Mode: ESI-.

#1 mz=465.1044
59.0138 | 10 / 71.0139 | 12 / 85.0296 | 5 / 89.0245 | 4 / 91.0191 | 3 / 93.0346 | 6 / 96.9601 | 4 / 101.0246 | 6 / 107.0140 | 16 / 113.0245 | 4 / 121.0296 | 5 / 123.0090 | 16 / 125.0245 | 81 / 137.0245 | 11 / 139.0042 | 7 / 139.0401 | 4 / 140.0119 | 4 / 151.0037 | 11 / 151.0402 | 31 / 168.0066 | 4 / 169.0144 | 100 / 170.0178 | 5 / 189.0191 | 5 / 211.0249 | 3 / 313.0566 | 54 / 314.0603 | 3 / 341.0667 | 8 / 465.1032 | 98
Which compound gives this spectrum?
The ion is C21H21O12-. CE 27.5.
Annotated peaks: 465.1032 = C21H21O12- (precursor) | 341.0667 = C18H13O7- | 313.0566 = C13H13O9- | 169.0144 = C7H5O5- | 151.0402 = C8H7O3- | 137.0245 = C7H5O3- | 125.0245 = C6H5O3- | 121.0296 = C7H5O2- | 113.0245 = C5H5O3- | 101.0246 = C4H5O3- | 93.0346 = C6H5O- | 85.0296 = C4H5O2- | 71.0139 = C3H3O2- | 59.0138 = C2H3O2-

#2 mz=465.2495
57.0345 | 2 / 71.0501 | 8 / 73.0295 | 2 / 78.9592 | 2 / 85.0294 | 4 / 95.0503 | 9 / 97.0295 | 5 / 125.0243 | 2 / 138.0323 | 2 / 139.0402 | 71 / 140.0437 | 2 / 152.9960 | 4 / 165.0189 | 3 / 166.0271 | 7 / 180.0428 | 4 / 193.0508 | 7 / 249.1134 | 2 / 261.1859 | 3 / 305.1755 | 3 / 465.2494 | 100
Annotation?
Likely formula C25H38O8 ([M-H]-, ion C25H37O8-). CE 27.5.
Annotated peaks: 465.2494 = C25H37O8- (precursor) | 261.1859 = C17H25O2- | 193.0508 = C10H9O4- | 166.0271 = C8H6O4-• | 165.0189 = C8H5O4- | 139.0402 = C7H7O3- | 97.0295 = C5H5O2- | 95.0503 = C6H7O- | 85.0294 = C4H5O2- | 71.0501 = C4H7O-

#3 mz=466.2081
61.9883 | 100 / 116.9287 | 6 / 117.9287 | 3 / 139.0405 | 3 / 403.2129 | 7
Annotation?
The ion is C23H32NO9-. CE 27.5.

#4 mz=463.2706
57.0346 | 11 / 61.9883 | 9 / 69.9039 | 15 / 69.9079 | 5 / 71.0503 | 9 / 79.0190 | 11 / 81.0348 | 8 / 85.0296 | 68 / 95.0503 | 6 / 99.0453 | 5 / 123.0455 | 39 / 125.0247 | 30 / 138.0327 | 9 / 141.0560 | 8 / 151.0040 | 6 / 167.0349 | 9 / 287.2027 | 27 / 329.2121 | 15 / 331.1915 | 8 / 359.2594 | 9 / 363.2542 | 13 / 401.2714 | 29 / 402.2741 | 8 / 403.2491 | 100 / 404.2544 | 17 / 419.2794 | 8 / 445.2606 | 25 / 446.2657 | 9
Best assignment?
The ion is C26H39O7-. CE 27.5.
Annotated peaks: 445.2606 = C26H37O6- (loss of H2O) | 403.2491 = C24H35O5- (loss of C2H4O2) | 401.2714 = C25H37O4- (loss of CH2O3) | 363.2542 = C22H35O4- | 359.2594 = C23H35O3- | 331.1915 = C20H27O4- | 329.2121 = C21H29O3- | 287.2027 = C19H27O2- | 167.0349 = C8H7O4- | 141.0560 = C7H9O3- | 125.0247 = C6H5O3- | 123.0455 = C7H7O2- | 99.0453 = C5H7O2- | 95.0503 = C6H7O- | 85.0296 = C4H5O2- | 81.0348 = C5H5O- | 79.0190 = C5H3O- | 71.0503 = C4H7O- | 57.0346 = C3H5O-

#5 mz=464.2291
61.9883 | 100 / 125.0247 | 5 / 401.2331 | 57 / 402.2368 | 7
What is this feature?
Best ion formula, uncertain: C24H34NO8-. CE 27.5.
Annotated peaks: 125.0247 = C6H5O3-

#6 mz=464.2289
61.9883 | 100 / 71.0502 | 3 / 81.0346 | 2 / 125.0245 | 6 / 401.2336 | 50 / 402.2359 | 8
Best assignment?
Best ion formula, uncertain: C24H34NO8-. CE 27.5.
Annotated peaks: 125.0245 = C6H5O3-

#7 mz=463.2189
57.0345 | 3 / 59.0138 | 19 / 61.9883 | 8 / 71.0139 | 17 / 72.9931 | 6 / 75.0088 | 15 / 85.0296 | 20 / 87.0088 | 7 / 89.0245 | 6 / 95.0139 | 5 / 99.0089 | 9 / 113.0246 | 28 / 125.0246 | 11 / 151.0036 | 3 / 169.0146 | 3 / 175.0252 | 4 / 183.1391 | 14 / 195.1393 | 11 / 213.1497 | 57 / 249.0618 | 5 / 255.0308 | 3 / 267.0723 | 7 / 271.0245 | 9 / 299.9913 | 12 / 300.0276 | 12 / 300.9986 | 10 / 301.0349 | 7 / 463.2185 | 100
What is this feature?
The ion is C21H35O11-. CE 27.5.
Annotated peaks: 463.2185 = C21H35O11- (precursor) | 267.0723 = C9H15O9- | 249.0618 = C9H13O8- | 213.1497 = C12H21O3- | 195.1393 = C12H19O2- | 183.1391 = C11H19O2- | 175.0252 = C6H7O6- | 169.0146 = C7H5O5- | 125.0246 = C6H5O3- | 113.0246 = C5H5O3- | 99.0089 = C4H3O3- | 95.0139 = C5H3O2- | 89.0245 = C3H5O3- | 87.0088 = C3H3O3- | 85.0296 = C4H5O2- | 75.0088 = C2H3O3- | 72.9931 = C2HO3- | 71.0139 = C3H3O2- | 59.0138 = C2H3O2- | 57.0345 = C3H5O-

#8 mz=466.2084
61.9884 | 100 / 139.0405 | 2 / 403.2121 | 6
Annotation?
The ion is C23H32NO9-. CE 27.5.

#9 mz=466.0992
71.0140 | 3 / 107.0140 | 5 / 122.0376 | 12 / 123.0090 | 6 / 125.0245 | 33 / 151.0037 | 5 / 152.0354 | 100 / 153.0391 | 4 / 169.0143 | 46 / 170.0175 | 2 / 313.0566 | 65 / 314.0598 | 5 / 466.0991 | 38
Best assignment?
The ion is C20H20NO12-. CE 27.5.
Annotated peaks: 466.0991 = C20H20NO12- (precursor) | 313.0566 = C13H13O9- | 169.0143 = C7H5O5- | 152.0354 = C7H6NO3- | 125.0245 = C6H5O3- | 122.0376 = C7H6O2-•

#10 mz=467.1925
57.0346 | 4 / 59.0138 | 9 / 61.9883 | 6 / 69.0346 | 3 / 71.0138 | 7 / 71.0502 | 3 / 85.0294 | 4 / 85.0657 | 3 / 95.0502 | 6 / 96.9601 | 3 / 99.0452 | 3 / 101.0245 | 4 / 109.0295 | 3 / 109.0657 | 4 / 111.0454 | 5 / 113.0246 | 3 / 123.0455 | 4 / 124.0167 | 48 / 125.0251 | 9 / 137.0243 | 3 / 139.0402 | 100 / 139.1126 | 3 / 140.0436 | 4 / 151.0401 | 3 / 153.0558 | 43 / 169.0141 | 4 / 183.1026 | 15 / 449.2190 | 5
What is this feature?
Likely formula C23H32O10 ([M-H]-, ion C23H31O10-). CE 27.5.
Annotated peaks: 183.1026 = C10H15O3- | 169.0141 = C7H5O5- | 153.0558 = C8H9O3- | 139.0402 = C7H7O3- | 125.0251 = C6H5O3- | 124.0167 = C6H4O3-• | 123.0455 = C7H7O2- | 111.0454 = C6H7O2- | 109.0657 = C7H9O- | 95.0502 = C6H7O- | 71.0138 = C3H3O2- | 59.0138 = C2H3O2- | 57.0346 = C3H5O-

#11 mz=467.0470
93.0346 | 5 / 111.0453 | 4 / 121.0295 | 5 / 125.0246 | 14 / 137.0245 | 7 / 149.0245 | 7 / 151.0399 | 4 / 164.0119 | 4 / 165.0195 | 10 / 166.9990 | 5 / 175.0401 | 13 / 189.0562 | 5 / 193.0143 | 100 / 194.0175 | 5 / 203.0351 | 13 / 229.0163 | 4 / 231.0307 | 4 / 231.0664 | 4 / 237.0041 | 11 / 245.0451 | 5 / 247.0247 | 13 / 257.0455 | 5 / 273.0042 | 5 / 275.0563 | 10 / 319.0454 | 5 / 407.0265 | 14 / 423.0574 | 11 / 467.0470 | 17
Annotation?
Best ion formula, uncertain: C19H15O14-. CE 27.5.
Annotated peaks: 467.0470 = C19H15O14- (precursor) | 423.0574 = C18H15O12- (loss of CO2) | 407.0265 = C17H11O12- (loss of C2H4O2) | 275.0563 = C14H11O6- | 257.0455 = C14H9O5- | 247.0247 = C12H7O6- | 245.0451 = C13H9O5- | 231.0664 = C13H11O4- | 231.0307 = C12H7O5- | 203.0351 = C11H7O4- | 193.0143 = C9H5O5- | 189.0562 = C11H9O3- | 175.0401 = C10H7O3- | 165.0195 = C8H5O4- | 151.0399 = C8H7O3- | 149.0245 = C8H5O3- | 137.0245 = C7H5O3- | 125.0246 = C6H5O3- | 121.0295 = C7H5O2- | 111.0453 = C6H7O2- | 93.0346 = C6H5O-

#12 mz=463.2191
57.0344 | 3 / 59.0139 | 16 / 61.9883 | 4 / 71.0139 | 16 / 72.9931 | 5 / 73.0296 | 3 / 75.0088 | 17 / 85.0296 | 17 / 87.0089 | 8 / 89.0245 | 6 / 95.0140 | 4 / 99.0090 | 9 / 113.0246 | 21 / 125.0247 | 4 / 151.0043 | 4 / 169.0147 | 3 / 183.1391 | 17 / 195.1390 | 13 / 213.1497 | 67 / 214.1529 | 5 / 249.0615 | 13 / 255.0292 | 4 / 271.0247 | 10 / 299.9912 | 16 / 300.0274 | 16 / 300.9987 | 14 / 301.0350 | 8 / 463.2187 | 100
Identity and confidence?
Likely formula C21H36O11 ([M-H]-, ion C21H35O11-). CE 27.5.
Annotated peaks: 463.2187 = C21H35O11- (precursor) | 249.0615 = C9H13O8- | 213.1497 = C12H21O3- | 195.1390 = C12H19O2- | 183.1391 = C11H19O2- | 169.0147 = C7H5O5- | 125.0247 = C6H5O3- | 113.0246 = C5H5O3- | 99.0090 = C4H3O3- | 95.0140 = C5H3O2- | 89.0245 = C3H5O3- | 87.0089 = C3H3O3- | 85.0296 = C4H5O2- | 75.0088 = C2H3O3- | 73.0296 = C3H5O2- | 72.9931 = C2HO3- | 71.0139 = C3H3O2- | 59.0139 = C2H3O2- | 57.0344 = C3H5O-

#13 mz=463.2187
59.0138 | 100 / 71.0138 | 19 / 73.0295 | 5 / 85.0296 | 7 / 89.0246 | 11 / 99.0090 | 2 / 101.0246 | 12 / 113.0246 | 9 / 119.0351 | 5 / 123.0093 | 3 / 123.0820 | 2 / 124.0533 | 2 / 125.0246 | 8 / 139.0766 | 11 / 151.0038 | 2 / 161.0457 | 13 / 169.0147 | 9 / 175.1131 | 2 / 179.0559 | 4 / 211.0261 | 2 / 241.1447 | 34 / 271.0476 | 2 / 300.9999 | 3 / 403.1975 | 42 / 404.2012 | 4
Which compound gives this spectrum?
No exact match. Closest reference: a known compound, CC(O)C=CC1C(C)C(OC2OC(CO)C(O)C(O)C2O)C(O)CC1(C)C ([M+CH3COO]- 449.2392), shifted by +13.9793 (+O -H2). That gives C19H32O9 ([M+CH3COO]-). The scaffold is a hypothesis. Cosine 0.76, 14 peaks. CE 27.5.
Annotated peaks: 403.1975 = C19H31O9- (loss of C2H4O2) | 241.1447 = C13H21O4- | 161.0457 = C6H9O5- | 113.0246 = C5H5O3- | 101.0246 = C4H5O3- | 99.0090 = C4H3O3- | 89.0246 = C3H5O3- | 85.0296 = C4H5O2- | 73.0295 = C3H5O2- | 71.0138 = C3H3O2- | 59.0138 = C2H3O2-

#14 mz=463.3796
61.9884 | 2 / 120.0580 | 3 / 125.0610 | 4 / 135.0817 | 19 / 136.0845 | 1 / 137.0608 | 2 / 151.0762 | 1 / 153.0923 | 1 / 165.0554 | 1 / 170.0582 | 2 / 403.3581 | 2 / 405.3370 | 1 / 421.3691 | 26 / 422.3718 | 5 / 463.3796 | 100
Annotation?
The ion is C29H51O4-. CE 27.5.
Annotated peaks: 463.3796 = C29H51O4- (precursor) | 421.3691 = C27H49O3- (loss of C2H2O) | 403.3581 = C27H47O2- (loss of C2H4O2) | 165.0554 = C9H9O3- | 153.0923 = C9H13O2- | 151.0762 = C9H11O2- | 137.0608 = C8H9O2- | 135.0817 = C9H11O- | 125.0610 = C7H9O2- | 120.0580 = C8H8O-•

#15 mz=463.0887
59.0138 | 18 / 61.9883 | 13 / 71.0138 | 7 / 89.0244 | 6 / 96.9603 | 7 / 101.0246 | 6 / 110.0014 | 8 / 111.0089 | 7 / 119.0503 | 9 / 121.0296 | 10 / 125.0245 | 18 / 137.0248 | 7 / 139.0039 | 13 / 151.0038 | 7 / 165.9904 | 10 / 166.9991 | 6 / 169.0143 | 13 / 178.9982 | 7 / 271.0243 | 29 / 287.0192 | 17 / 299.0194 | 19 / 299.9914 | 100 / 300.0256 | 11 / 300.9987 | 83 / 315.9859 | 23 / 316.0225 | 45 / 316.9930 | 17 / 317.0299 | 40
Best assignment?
The ion is C21H19O12-. Class: Flavonoids. CE 27.5.
Annotated peaks: 317.0299 = C15H9O8- | 316.0225 = C15H8O8-• | 169.0143 = C7H5O5- | 137.0248 = C7H5O3- | 125.0245 = C6H5O3- | 121.0296 = C7H5O2- | 119.0503 = C8H7O- | 111.0089 = C5H3O3- | 101.0246 = C4H5O3- | 89.0244 = C3H5O3- | 71.0138 = C3H3O2- | 59.0138 = C2H3O2-

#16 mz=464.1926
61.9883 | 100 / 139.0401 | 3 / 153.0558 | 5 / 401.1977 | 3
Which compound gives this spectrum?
Best ion formula, uncertain: C23H30NO9-. CE 27.5.
Annotated peaks: 153.0558 = C8H9O3-

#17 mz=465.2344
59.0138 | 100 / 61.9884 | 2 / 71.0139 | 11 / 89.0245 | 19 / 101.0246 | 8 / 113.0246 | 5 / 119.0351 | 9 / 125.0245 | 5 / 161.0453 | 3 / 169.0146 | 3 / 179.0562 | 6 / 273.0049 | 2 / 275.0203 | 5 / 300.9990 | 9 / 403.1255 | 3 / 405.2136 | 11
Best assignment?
The ion is C21H37O11-. CE 27.5.
Annotated peaks: 405.2136 = C19H33O9- (loss of C2H4O2) | 179.0562 = C6H11O6- | 125.0245 = C6H5O3- | 119.0351 = C4H7O4- | 113.0246 = C5H5O3- | 101.0246 = C4H5O3- | 89.0245 = C3H5O3- | 71.0139 = C3H3O2- | 59.0138 = C2H3O2-

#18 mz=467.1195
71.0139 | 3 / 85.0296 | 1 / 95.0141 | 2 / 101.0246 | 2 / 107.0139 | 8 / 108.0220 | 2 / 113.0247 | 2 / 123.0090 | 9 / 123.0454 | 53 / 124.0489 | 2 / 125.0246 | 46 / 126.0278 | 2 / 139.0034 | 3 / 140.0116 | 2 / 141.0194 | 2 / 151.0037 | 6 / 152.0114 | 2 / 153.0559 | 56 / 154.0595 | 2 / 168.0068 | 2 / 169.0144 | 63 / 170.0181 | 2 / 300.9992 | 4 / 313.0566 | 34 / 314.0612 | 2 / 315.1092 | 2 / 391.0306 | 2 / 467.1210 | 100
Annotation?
The ion is C21H23O12-. CE 27.5.
Annotated peaks: 467.1210 = C21H23O12- (precursor) | 313.0566 = C13H13O9- | 169.0144 = C7H5O5- | 153.0559 = C8H9O3- | 125.0246 = C6H5O3- | 123.0454 = C7H7O2- | 71.0139 = C3H3O2-

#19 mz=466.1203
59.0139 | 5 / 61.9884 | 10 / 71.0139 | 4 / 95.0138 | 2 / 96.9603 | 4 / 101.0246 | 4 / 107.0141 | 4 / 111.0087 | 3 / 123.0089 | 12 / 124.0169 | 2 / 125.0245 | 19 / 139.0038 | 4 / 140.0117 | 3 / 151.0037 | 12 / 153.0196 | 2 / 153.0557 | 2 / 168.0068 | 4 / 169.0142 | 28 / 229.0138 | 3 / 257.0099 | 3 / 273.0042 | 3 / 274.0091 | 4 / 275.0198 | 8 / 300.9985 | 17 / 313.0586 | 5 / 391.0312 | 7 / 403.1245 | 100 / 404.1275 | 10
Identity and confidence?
Unassigned. CE 27.5.

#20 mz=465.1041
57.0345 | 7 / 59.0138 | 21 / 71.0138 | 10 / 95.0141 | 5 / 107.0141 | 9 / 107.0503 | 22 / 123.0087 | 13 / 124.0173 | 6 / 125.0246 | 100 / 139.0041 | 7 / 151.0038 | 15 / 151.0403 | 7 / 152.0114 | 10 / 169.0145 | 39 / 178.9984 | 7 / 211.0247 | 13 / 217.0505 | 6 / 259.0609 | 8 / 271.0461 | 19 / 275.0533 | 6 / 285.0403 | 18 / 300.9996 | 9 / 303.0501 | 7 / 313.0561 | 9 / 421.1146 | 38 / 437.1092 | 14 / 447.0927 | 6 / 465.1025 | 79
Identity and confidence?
Likely formula C21H22O12 ([M-H]-, ion C21H21O12-). CE 27.5.
Annotated peaks: 465.1025 = C21H21O12- (precursor) | 437.1092 = C20H21O11- (loss of CO) | 421.1146 = C20H21O10- (loss of CO2) | 313.0561 = C13H13O9- | 285.0403 = C15H9O6- | 271.0461 = C11H11O8- | 259.0609 = C14H11O5- | 217.0505 = C12H9O4- | 211.0247 = C9H7O6- | 169.0145 = C7H5O5- | 151.0403 = C8H7O3- | 125.0246 = C6H5O3- | 107.0503 = C7H7O- | 95.0141 = C5H3O2- | 71.0138 = C3H3O2- | 59.0138 = C2H3O2- | 57.0345 = C3H5O-

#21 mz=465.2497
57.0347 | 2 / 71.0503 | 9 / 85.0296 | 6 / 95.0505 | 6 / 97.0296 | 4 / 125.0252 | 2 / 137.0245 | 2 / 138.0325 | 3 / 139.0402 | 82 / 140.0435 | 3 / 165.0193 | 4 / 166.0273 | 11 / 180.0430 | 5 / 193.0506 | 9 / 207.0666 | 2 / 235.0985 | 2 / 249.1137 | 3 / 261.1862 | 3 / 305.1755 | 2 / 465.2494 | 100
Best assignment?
Likely formula C25H38O8 ([M-H]-, ion C25H37O8-). CE 27.5.
Annotated peaks: 465.2494 = C25H37O8- (precursor) | 261.1862 = C17H25O2- | 193.0506 = C10H9O4- | 166.0273 = C8H6O4-• | 165.0193 = C8H5O4- | 139.0402 = C7H7O3- | 97.0296 = C5H5O2- | 95.0505 = C6H7O- | 85.0296 = C4H5O2- | 71.0503 = C4H7O-

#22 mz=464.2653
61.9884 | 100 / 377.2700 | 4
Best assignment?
The ion is C25H38NO7-. CE 27.5.
Annotated peaks: 377.2700 = C23H37O4- (loss of C2HNO3)

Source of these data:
Species named by the depositors: Syzygium hancei
Instrument: Q Exactive
Study: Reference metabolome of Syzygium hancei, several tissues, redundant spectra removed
